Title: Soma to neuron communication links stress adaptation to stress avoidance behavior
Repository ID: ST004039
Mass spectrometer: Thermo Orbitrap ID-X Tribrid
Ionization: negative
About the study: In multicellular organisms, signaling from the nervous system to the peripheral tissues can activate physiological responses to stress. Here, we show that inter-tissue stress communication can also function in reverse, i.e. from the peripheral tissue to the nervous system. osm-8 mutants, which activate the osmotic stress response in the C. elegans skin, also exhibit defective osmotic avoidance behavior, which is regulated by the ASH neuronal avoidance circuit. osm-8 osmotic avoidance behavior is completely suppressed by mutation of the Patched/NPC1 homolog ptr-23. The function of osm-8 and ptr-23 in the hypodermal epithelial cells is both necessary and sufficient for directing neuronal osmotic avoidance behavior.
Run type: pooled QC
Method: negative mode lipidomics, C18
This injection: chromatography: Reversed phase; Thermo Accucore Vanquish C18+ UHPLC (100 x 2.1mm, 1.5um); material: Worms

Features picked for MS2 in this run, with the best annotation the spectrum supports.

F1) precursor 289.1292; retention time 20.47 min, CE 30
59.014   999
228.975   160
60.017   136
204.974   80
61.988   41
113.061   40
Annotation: Ion formula C13H21O7-; adduct and structure open. Another ion of the same compound would help confirm this.
Peaks:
59.014 = C2H3O2-
113.061 = C6H9O2-

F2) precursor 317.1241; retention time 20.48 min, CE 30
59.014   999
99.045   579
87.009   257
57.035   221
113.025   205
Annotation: Ion formula C14H21O8-; adduct and structure open.
Peaks:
57.035 = C3H5O-
59.014 = C2H3O2-
87.009 = C3H3O3-
99.045 = C5H7O2-
113.025 = C5H5O3-

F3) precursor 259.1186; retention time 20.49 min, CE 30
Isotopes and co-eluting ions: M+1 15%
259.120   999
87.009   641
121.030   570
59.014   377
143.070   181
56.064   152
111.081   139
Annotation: Ion formula C12H19O6-; adduct and structure open.
Peaks:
59.014 = C2H3O2-
87.009 = C3H3O3-
111.081 = C7H11O-
121.030 = C7H5O2-
143.070 = C7H11O3-
259.120 = precursor

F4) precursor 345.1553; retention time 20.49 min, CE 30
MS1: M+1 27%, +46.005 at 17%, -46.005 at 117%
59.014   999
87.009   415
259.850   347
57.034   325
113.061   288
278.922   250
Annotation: Ion formula C16H25O8-; adduct and structure open.
Peaks:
57.034 = C3H5O-
59.014 = C2H3O2-
87.009 = C3H3O3-
113.061 = C6H9O2-

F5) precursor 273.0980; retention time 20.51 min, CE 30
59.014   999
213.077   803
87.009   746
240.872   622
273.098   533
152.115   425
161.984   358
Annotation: Ion formula C12H17O7-; adduct and structure open.
Peaks:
59.014 = C2H3O2-
87.009 = C3H3O3-
213.077 = C10H13O5-
273.098 = precursor

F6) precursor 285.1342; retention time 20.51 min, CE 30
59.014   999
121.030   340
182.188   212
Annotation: Ion formula C14H21O6-; adduct and structure open.
Peaks:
59.014 = C2H3O2-
121.030 = C7H5O2-

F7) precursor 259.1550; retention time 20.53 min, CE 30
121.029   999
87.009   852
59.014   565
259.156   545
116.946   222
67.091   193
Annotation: Ion formula C13H23O5-; adduct and structure open.
Peaks:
59.014 = C2H3O2-
87.009 = C3H3O3-
121.029 = C7H5O2-
259.156 = precursor

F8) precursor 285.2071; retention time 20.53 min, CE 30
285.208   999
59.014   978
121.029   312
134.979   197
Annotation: Ion formula C16H29O4-; adduct and structure open.
Peaks:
59.014 = C2H3O2-
121.029 = C7H5O2-
285.208 = precursor

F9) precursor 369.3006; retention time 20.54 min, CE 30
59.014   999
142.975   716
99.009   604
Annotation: Ion formula C22H41O4-; adduct and structure open.
Peaks:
59.014 = C2H3O2-
99.009 = C4H3O3-

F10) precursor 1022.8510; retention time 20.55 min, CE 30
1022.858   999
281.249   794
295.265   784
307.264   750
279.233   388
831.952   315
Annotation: Unknown.

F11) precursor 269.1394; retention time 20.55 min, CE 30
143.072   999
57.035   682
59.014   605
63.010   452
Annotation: Ion formula C14H21O5-; adduct and structure open.
Peaks:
57.035 = C3H5O-
59.014 = C2H3O2-
143.072 = C7H11O3-

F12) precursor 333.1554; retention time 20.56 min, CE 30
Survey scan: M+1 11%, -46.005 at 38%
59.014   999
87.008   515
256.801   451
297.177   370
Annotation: Ion formula C15H25O8-; adduct and structure open.
Peaks:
59.014 = C2H3O2-
87.008 = C3H3O3-

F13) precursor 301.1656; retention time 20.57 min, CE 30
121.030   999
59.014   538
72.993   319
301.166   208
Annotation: Ion formula C15H25O6-; adduct and structure open.
Peaks:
59.014 = C2H3O2-
72.993 = C2HO3-
121.030 = C7H5O2-
301.166 = precursor

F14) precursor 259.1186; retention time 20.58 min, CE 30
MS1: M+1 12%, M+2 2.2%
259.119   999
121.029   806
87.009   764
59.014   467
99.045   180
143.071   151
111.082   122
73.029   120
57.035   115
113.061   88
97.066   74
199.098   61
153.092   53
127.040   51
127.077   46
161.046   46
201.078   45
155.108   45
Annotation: Ion formula C12H19O6-; adduct and structure open.
Peaks:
57.035 = C3H5O-
59.014 = C2H3O2-
73.029 = C3H5O2-
87.009 = C3H3O3-
97.066 = C6H9O-
99.045 = C5H7O2-
111.082 = C7H11O-
113.061 = C6H9O2-
121.029 = C7H5O2-
127.040 = C6H7O3-
127.077 = C7H11O2-
143.071 = C7H11O3-
153.092 = C9H13O2-
155.108 = C9H15O2-
161.046 = C6H9O5-
199.098 = C10H15O4-
259.119 = precursor

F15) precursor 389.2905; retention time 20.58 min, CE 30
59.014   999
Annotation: Ion formula C21H41O6-; adduct and structure open.
Peaks:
59.014 = C2H3O2-

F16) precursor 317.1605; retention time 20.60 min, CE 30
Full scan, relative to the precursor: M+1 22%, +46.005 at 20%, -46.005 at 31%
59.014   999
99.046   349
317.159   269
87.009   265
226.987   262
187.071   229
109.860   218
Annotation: Ion formula C15H25O7-; adduct and structure open.
Peaks:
59.014 = C2H3O2-
87.009 = C3H3O3-
99.046 = C5H7O2-
317.159 = precursor

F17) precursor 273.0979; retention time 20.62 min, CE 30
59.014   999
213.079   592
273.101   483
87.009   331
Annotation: Ion formula C12H17O7-; adduct and structure open.
Peaks:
59.014 = C2H3O2-
87.009 = C3H3O3-
273.101 = precursor

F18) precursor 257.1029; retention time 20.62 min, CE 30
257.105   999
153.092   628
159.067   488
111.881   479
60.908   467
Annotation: Ion formula C12H17O6-; adduct and structure open.
Peaks:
153.092 = C9H13O2-
159.067 = C7H11O4-
257.105 = precursor

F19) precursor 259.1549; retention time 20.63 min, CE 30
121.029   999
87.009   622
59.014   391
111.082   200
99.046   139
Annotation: Ion formula C13H23O5-; adduct and structure open.
Peaks:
59.014 = C2H3O2-
87.009 = C3H3O3-
99.046 = C5H7O2-
111.082 = C7H11O-
121.029 = C7H5O2-

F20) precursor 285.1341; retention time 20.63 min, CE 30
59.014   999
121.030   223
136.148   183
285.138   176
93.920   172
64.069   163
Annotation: Ion formula C14H21O6-; adduct and structure open.
Peaks:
59.014 = C2H3O2-
121.030 = C7H5O2-

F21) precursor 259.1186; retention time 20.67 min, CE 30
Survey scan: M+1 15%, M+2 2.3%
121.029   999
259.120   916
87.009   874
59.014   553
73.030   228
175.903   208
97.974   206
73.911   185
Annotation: Ion formula C12H19O6-; adduct and structure open.
Peaks:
59.014 = C2H3O2-
73.030 = C3H5O2-
87.009 = C3H3O3-
121.029 = C7H5O2-
259.120 = precursor

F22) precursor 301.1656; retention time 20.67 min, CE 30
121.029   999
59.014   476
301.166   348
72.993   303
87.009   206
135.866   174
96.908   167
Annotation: Ion formula C15H25O6-; adduct and structure open.
Peaks:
59.014 = C2H3O2-
72.993 = C2HO3-
87.009 = C3H3O3-
121.029 = C7H5O2-
301.166 = precursor

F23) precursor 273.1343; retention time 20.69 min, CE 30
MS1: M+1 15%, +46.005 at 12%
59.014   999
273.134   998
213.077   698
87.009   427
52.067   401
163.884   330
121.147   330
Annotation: Ion formula C13H21O6-; adduct and structure open.
Peaks:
59.014 = C2H3O2-
87.009 = C3H3O3-
213.077 = C10H13O5-
273.134 = precursor

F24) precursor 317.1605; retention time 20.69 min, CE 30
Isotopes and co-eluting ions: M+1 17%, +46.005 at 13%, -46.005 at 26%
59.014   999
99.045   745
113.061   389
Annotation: Ion formula C15H25O7-; adduct and structure open.
Peaks:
59.014 = C2H3O2-
99.045 = C5H7O2-
113.061 = C6H9O2-

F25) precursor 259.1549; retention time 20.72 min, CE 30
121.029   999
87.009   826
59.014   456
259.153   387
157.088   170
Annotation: Ion formula C13H23O5-; adduct and structure open.
Peaks:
59.014 = C2H3O2-
87.009 = C3H3O3-
121.029 = C7H5O2-
259.153 = precursor

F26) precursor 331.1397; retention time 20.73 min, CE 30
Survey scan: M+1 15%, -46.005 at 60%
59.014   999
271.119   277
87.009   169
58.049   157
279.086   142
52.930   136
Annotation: Ion formula C15H23O8-; adduct and structure open.
Peaks:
59.014 = C2H3O2-
87.009 = C3H3O3-
271.119 = C13H19O6-

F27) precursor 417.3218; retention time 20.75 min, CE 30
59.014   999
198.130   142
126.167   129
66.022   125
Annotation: Ion formula C23H45O6-; adduct and structure open.
Peaks:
59.014 = C2H3O2-

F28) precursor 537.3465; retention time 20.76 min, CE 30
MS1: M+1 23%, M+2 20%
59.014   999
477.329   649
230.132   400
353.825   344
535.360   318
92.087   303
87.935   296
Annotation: Unassigned.

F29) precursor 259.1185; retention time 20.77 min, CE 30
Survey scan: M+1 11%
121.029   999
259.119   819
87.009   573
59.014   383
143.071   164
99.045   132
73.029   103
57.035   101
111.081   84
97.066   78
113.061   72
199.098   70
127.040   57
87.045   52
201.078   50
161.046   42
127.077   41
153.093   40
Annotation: Ion formula C12H19O6-; adduct and structure open.
Peaks:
57.035 = C3H5O-
59.014 = C2H3O2-
73.029 = C3H5O2-
87.009 = C3H3O3-
87.045 = C4H7O2-
97.066 = C6H9O-
99.045 = C5H7O2-
111.081 = C7H11O-
113.061 = C6H9O2-
121.029 = C7H5O2-
127.040 = C6H7O3-
127.077 = C7H11O2-
143.071 = C7H11O3-
153.093 = C9H13O2-
161.046 = C6H9O5-
199.098 = C10H15O4-
201.078 = C9H13O5-
259.119 = precursor
